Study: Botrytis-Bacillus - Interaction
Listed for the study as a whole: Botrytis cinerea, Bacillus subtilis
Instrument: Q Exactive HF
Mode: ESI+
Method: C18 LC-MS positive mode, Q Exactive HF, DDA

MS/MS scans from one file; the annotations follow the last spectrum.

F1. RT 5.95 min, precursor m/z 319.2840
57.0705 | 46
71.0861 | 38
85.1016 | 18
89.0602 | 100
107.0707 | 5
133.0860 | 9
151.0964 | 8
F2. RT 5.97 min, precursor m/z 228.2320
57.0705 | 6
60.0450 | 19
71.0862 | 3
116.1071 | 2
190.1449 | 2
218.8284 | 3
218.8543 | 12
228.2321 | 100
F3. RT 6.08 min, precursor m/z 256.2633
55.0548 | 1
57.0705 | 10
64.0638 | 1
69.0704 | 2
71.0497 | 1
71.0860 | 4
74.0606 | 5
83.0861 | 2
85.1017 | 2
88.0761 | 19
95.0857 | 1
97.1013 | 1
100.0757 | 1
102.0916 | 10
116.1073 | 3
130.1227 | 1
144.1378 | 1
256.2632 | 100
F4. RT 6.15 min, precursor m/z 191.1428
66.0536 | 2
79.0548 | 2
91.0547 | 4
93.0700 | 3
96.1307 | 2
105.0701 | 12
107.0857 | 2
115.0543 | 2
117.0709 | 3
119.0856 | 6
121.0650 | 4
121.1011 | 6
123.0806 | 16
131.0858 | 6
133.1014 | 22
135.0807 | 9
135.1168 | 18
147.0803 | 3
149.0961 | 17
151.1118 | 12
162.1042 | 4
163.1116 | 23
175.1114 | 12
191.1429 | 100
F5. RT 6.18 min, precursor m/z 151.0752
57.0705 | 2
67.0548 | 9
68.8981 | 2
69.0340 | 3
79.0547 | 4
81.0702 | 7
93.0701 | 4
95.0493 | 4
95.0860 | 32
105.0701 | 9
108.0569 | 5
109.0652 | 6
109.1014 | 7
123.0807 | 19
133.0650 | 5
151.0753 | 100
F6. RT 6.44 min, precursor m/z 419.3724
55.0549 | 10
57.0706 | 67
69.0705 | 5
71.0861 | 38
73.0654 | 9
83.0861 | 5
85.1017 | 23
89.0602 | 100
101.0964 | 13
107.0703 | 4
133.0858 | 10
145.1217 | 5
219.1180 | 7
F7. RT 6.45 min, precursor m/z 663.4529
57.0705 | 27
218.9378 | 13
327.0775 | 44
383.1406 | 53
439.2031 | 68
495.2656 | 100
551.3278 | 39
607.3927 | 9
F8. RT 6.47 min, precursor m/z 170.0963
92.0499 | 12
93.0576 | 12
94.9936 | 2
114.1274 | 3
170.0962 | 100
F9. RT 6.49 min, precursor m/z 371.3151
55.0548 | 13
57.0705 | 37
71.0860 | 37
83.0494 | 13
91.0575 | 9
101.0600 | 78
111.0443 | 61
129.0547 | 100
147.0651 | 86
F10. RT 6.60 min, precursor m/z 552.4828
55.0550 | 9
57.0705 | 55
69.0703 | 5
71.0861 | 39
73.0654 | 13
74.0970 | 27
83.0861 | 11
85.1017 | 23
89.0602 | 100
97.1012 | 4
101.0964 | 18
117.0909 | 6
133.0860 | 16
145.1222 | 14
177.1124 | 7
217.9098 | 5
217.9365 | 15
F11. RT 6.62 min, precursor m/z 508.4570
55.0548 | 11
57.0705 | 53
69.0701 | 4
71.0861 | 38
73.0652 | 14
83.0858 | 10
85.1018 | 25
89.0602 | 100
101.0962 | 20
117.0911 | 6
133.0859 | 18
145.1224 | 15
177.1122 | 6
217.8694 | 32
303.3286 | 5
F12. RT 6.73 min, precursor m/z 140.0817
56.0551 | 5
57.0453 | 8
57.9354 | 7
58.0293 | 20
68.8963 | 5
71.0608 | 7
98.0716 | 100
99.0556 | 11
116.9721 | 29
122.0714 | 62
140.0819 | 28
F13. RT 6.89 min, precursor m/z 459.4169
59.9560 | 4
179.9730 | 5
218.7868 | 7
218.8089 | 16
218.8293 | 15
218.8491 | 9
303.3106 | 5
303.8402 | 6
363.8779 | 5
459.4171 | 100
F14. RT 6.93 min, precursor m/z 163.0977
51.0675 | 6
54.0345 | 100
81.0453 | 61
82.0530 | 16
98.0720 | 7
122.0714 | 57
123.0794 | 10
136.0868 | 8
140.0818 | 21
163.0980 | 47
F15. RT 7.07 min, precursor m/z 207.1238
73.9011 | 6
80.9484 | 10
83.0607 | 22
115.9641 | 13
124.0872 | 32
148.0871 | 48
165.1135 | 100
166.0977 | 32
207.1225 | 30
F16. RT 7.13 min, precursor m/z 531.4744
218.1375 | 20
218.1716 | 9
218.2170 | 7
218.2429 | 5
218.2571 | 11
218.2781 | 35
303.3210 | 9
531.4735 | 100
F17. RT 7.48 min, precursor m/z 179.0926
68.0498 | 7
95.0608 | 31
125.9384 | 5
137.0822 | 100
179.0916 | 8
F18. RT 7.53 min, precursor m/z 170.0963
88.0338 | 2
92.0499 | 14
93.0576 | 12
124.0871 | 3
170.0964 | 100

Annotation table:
F1 (319.2840): Putatively Triethylene Glycol Monododecyl Ether (C18H38O4, [M+H]+): CCCCCCCCCCCCOCCOCCOCCO The spectrum does not place double bonds or branches.
Annotated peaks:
  57.0705: C4H9+
  71.0861: C5H11+
  85.1016: C6H13+
  107.0707: C4H11O3+
  151.0964: C6H15O4+ loss of C12H24
F2 (228.2320): Ion C14H30NO+, likely [M+H]+ of C14H29NO; structure open.
Candidates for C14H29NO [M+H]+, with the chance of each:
  0.20 Tetradecanamide, CCCCCCCCCCCCCC(N)=O
  0.05 N-dodecylacetamide, CCCCCCCCCCCCNC(C)=O
  0.75 something else
Annotated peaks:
  57.0705: C4H9+ loss of C10H21NO
  60.0450: C2H6NO+ loss of C12H24
  71.0862: C5H11+ loss of C9H19NO
  116.1071: C6H14NO+ loss of C8H16
  228.2321: precursor
F3 (256.2633): C16H33NO, seen as [M+H]+. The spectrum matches Palmitamide, CCCCCCCCCCCCCCCC(N)=O (MSI level 2). The spectrum does not place double bonds or branches. Class: Lipids and lipid-like molecules > Fatty Acyls.
Annotated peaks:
  55.0548: C4H7+
  57.0705: C4H9+ loss of C12H25NO
  69.0704: C5H9+ loss of C11H25NO
  71.0497: C4H7O+ loss of C12H27N
  71.0860: C5H11+ loss of C11H23NO
  74.0606: C3H8NO+ loss of C13H26
  83.0861: C6H11+ loss of C10H23NO
  85.1017: C6H13+ loss of C10H21NO
  88.0761: C4H10NO+ loss of C12H24
  95.0857: C7H11+ loss of C9H23NO
  97.1013: C7H13+ loss of C9H21NO
  100.0757: C5H10NO+ loss of C11H24
  102.0916: C5H12NO+ loss of C11H22
  116.1073: C6H14NO+ loss of C10H20
  130.1227: C7H16NO+ loss of C9H18
  256.2632: precursor
F4 (191.1428): Composition C13H19O+; not identified further. Confidence 0.99.
Annotated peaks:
  79.0548: C6H7+ loss of C7H12O
  91.0547: C7H7+ loss of C6H12O
  93.0700: C7H9+ loss of C6H10O
  105.0701: C8H9+ loss of C5H10O
  107.0857: C8H11+ loss of C5H8O
  117.0709: C9H9+ loss of C4H10O
  119.0856: C9H11+ loss of C4H8O
  121.0650: C8H9O+ loss of C5H10
  121.1011: C9H13+ loss of C4H6O
  123.0806: C8H11O+ loss of C5H8
  131.0858: C10H11+ loss of C3H8O
  133.1014: C10H13+ loss of C3H6O
  135.0807: C9H11O+ loss of C4H8
  135.1168: C10H15+ loss of C3H4O
  147.0803: C10H11O+ loss of C3H8
  149.0961: C10H13O+ loss of C3H6
  151.1118: C10H15O+ loss of C3H4
  162.1042: C11H14O+•
  163.1116: C11H15O+ loss of C2H4
  175.1114: C12H15O+ loss of CH4
  191.1429: precursor
F5 (151.0752): Composition C9H11O2+; not identified further.
Candidates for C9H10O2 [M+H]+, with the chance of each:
  0.12 2-Ethyl-4-(2-furanyl)-2-propenal, CCC(C=O)=Cc1ccco1
  0.06 2-methyl-3-(3-methylfuran-2-yl)prop-2-enal, CC(C=O)=Cc1occc1C
  0.82 something else
Annotated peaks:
  67.0548: C5H7+ loss of C4H4O2
  69.0340: C4H5O+ loss of C5H6O
  79.0547: C6H7+ loss of C3H4O2
  81.0702: C6H9+ loss of C3H2O2
  93.0701: C7H9+ loss of C2H2O2
  95.0493: C6H7O+ loss of C3H4O
  95.0860: C7H11+ loss of C2O2
  105.0701: C8H9+ loss of CH2O2
  108.0569: C7H8O+•
  109.0652: C7H9O+ loss of C2H2O
  123.0807: C8H11O+ loss of CO
  133.0650: C9H9O+ loss of H2O
  151.0753: precursor
F6 (419.3724): Ion C24H51O5+, likely [M+H]+ of C24H50O5; structure open. Class: Organooxygen compounds. Confidence 0.96.
Candidates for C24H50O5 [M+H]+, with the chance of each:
  0.49 2-[2-[2-(2-hexadecoxyethoxy)ethoxy]ethoxy]ethanol, CCCCCCCCCCCCCCCCOCCOCCOCCOCCO
  0.51 something else
Annotated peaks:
  55.0549: C4H7+
  57.0706: C4H9+
  69.0705: C5H9+
  71.0861: C5H11+
  73.0654: C4H9O+
  83.0861: C6H11+
  85.1017: C6H13+
  101.0964: C6H13O+
  107.0703: C4H11O3+
  145.1217: C8H17O2+
F7 (663.4529): Not annotated.
F8 (170.0963): Composition C12H12N+; not identified further. Class: Benzene and substituted derivatives. Confidence 1.00.
Annotated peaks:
  92.0499: C6H6N+ loss of C6H6
  93.0576: C6H7N+•
  170.0962: precursor
F9 (371.3151): C22H42O4, seen as [M+H]+. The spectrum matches Di(2-ethylhexyl) adipate, CCCCC(CC)COC(=O)CCCCC(=O)OCC(CC)CCCC (MSI level 2). Class: Lipids and lipid-like molecules > Fatty Acyls.
Annotated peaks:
  55.0548: C4H7+
  57.0705: C4H9+
  71.0860: C5H11+
  83.0494: C5H7O+
  101.0600: C5H9O2+
  111.0443: C6H7O2+
  129.0547: C6H9O3+
  147.0651: C6H11O4+
F10 (552.4828): Composition C30H66NO7+; not identified further. Class: Organooxygen compounds. Confidence 0.99.
Annotated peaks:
  55.0550: C4H7+
  57.0705: C4H9+
  69.0703: C5H9+
  71.0861: C5H11+
  73.0654: C4H9O+
  83.0861: C6H11+
  85.1017: C6H13+
  97.1012: C7H13+
  101.0964: C6H13O+
  117.0909: C6H13O2+
  145.1222: C8H17O2+
F11 (508.4570): Ion C28H62NO6+, likely [M+NH4]+ of C28H58O6; structure open. Class: Organooxygen compounds. Confidence 0.91.
Candidates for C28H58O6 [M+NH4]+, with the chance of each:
  0.49 2-[2-[2-[2-(2-octadecoxyethoxy)ethoxy]ethoxy]ethoxy]ethanol, CCCCCCCCCCCCCCCCCCOCCOCCOCCOCCOCCO
  0.51 something else
Annotated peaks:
  55.0548: C4H7+
  57.0705: C4H9+
  69.0701: C5H9+
  71.0861: C5H11+
  73.0652: C4H9O+
  83.0858: C6H11+
  85.1018: C6H13+
  101.0962: C6H13O+
  117.0911: C6H13O2+
  145.1224: C8H17O2+
F12 (140.0817): Ion C6H10N3O+, likely [M+H]+ of C6H9N3O; structure open. Class: Organonitrogen compounds. Confidence 0.97.
Candidates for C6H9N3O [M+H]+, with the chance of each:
  0.07 N-(1-methylpyrazol-4-yl)acetamide, CC(=O)Nc1cnn(C)c1
  0.06 N-(2-methyl-1H-imidazol-5-yl)acetamide, CC(=O)Nc1cnc(C)[nH]1
  0.87 something else
Annotated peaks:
  57.0453: C2H5N2+ loss of C4H5NO
  58.0293: C2H4NO+ loss of C4H6N2
  71.0608: C3H7N2+ loss of C3H3NO
  98.0716: C4H8N3+ loss of C2H2O
  99.0556: C4H7N2O+ loss of C2H3N
  122.0714: C6H8N3+ loss of H2O
  140.0819: precursor
F13 (459.4169): Unassigned.
F14 (163.0977): Composition C8H11N4+; not identified further.
Annotated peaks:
  54.0345: C3H4N+ loss of C5H7N3
  81.0453: C4H5N2+ loss of C4H6N2
  98.0720: C4H8N3+ loss of C4H3N
  122.0714: C6H8N3+ loss of C2H3N
  123.0794: C6H9N3+•
  136.0868: C7H10N3+ loss of HCN
  163.0980: precursor
F15 (207.1238): Composition C10H15N4O+; not identified further.
Annotated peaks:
  83.0607: C4H7N2+ loss of C6H8N2O
  124.0872: C6H10N3+ loss of C4H5NO
  148.0871: C8H10N3+ loss of C2H5NO
  165.1135: C8H13N4+ loss of C2H2O
  166.0977: C8H12N3O+ loss of C2H3N
  207.1225: precursor
F16 (531.4744): Not annotated.
F17 (179.0926): Ion C8H11N4O+, likely [M+H]+ of C8H10N4O; structure open. Confidence 0.91.
Annotated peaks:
  68.0498: C4H6N+ loss of C4H5N3O
  95.0608: C5H7N2+ loss of C3H4N2O
  137.0822: C6H9N4+ loss of C2H2O
  179.0916: precursor
F18 (170.0963): Composition C12H12N+; not identified further. Class: Benzene and substituted derivatives.
Annotated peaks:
  92.0499: C6H6N+ loss of C6H6
  93.0576: C6H7N+•
  170.0964: precursor
